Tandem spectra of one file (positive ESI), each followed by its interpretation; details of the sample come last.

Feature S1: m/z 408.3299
57.070 32 C4H9+
59.050 24 C3H7O+
71.086 38 C5H11+
85.101 22 C6H13+
87.044 56 C4H7O2+
89.060 31
103.039 55 C4H7O3+
163.097 100 C7H15O4+
191.092 28 C8H15O5+
209.102 65 C8H17O6+ loss of C13H29N
Annotation: Likely formula C21H42O6 ([M+NH4]+, ion C21H46NO6+). Likely class: Carboxylic acids and derivatives. Elutes at 5.5 min.
Chance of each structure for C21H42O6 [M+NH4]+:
  2-[2-[2-(2-tridecoxyethoxy)ethoxy]ethoxy]acetic acid, CCCCCCCCCCCCCOCCOCCOCCOCC(=O)O: 30%
  not listed: 70%

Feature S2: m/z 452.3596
57.070 45 C4H9+
71.086 37 C5H11+
87.044 32 C4H7O2+
89.060 63 C4H9O2+
103.039 100 C4H7O3+
121.086 32 C5H13O3+
131.070 35 C6H11O3+
133.086 56 C6H13O3+
207.123 45 C9H19O5+
253.128 50 C10H21O7+ loss of C13H29N
Annotation: Likely formula C23H46O7 ([M+NH4]+, ion C23H50NO7+). Likely class: Carboxylic acids and derivatives. Elutes at 5.5 min.
Chance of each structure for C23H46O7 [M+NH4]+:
  CCCCCCCCCCCCCOCCOCCOCCOCCOCC(=O)O: 30%
  CCCCCCCCCCCCCOC(=O)COCCOCCOCCOCCO: 18%
  not listed: 52%

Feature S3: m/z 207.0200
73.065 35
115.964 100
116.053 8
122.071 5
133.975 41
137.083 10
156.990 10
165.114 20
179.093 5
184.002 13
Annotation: Unknown. Elutes at 6.4 min.

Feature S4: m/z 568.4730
57.034 14 C3H5O+
57.070 11 C4H9+
71.086 10 C5H11+
85.101 7 C6H13+
157.123 6 C9H17O2+
242.285 100 C16H36N+
243.288 7
Annotation: Level 4: C37H61NO3 | [M+H]+. Elutes at 5.3 min.

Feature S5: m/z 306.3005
57.070 32 C4H9+
59.050 7 C3H7O+
71.086 28 C5H11+
85.101 18 C6H13+
89.060 59
91.054 9
107.070 100 C4H11O3+ loss of C13H29N
Annotation: Likely formula C17H36O3 ([M+NH4]+, ion C17H40NO3+). Likely class: Organooxygen compounds. Elutes at 5.6 min.
Chance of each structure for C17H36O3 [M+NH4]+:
  2-(2-tridecoxyethoxy)ethanol, CCCCCCCCCCCCCOCCOCCO: 16%
  not listed: 84%

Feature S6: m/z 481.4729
198.185 8 C12H24NO+
225.233 32 C14H29N2+
226.217 100 C14H28NO+
243.243 28 C14H31N2O+
254.248 12 C16H32NO+
281.295 28 C18H37N2+
282.279 92 C18H36NO+ loss of C12H25NO
299.305 22 C18H39N2O+ loss of C12H22O
310.310 5 C20H40NO+ loss of C10H21NO
481.473 15 precursor
Annotation: Likely formula C30H60N2O2 ([M+H]+, ion C30H61N2O2+). Elutes at 6.9 min.
Chance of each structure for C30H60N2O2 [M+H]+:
  CCCCCCCCCCCCCCCC(=O)NCCNC(=O)CCCCCCCCCCC (in silico): 18%
  not listed: 82%

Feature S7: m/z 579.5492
87.044 10 C4H7O2+
281.295 26 C18H37N2+
282.278 100 C18H36NO+
299.305 19 C18H39N2O+
310.309 10
323.306 38 C20H39N2O+
324.289 81 C20H38NO2+
325.293 8
341.317 15 C20H41N2O2+
579.547 20 precursor
Annotation: Likely formula C36H70N2O3 ([M+H]+, ion C36H71N2O3+). Likely class: Fatty Acyls. Elutes at 6.8 min.
Chance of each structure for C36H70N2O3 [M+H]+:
  CCCCCCCCCCCCCCCC(=O)NCCN(C(C)=O)C(=O)CCCCCCCCCCCCCCC (in silico): 22%
  not listed: 78%

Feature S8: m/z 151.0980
67.030 15 C3H3N2+ loss of C4H8N2
68.050 16 C4H6N+ loss of C3H5N3
69.045 14 C3H5N2+ loss of C4H6N2
89.060 15
97.010 14
109.076 21 C6H9N2+ loss of CH2N2
110.072 74 C5H8N3+ loss of C2H3N
111.079 100
124.087 19 C6H10N3+ loss of HCN
151.098 97 precursor
Annotation: Ion formula C7H11N4+; adduct and structure open. Elutes at 5.8 min.

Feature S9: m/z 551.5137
281.295 34 C18H37N2+
282.279 100 C18H36NO+
283.283 8
295.274 43 C18H35N2O+
296.258 84 C18H34NO2+
297.262 6
299.306 23 C18H39N2O+
313.285 20 C18H37N2O2+
551.515 30 precursor
Annotation: Tentative composition C34H67N2O3+. Elutes at 6.4 min.

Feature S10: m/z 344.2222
88.076 21
91.054 28 C7H7+
105.034 17 C7H5O+
117.070 18 C9H9+
129.070 100 C10H9+
131.086 41 C10H11+
133.065 13 C9H9O+
157.101 24 C12H13+ loss of C9H17NO3
161.096 34 C11H13O+ loss of C10H17NO2
263.144 13 C19H19O+ loss of C2H11NO2
Annotation: Ion formula C21H30NO3+; adduct and structure open. Elutes at 5.4 min.

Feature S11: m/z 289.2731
57.070 100 C4H9+
71.086 77 C5H11+
85.101 47 C6H13+
89.060 73
107.070 78 C4H11O3+ loss of C13H26
Annotation: Likely formula C17H36O3 ([M+H]+, ion C17H37O3+). Likely class: Organooxygen compounds. Elutes at 5.6 min.
Chance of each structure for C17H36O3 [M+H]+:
  2-(2-tridecoxyethoxy)ethanol, CCCCCCCCCCCCCOCCOCCO: 27%
  not listed: 73%

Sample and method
Organism: Homo sapiens
MS platform: Q Exactive
Run type: standard
Material: standard mix of compounds
Method: C18 positive ESI, Q Exactive
Study: Amerindians UrbanizationGradient
Keywords: feces, urine, skin, urban
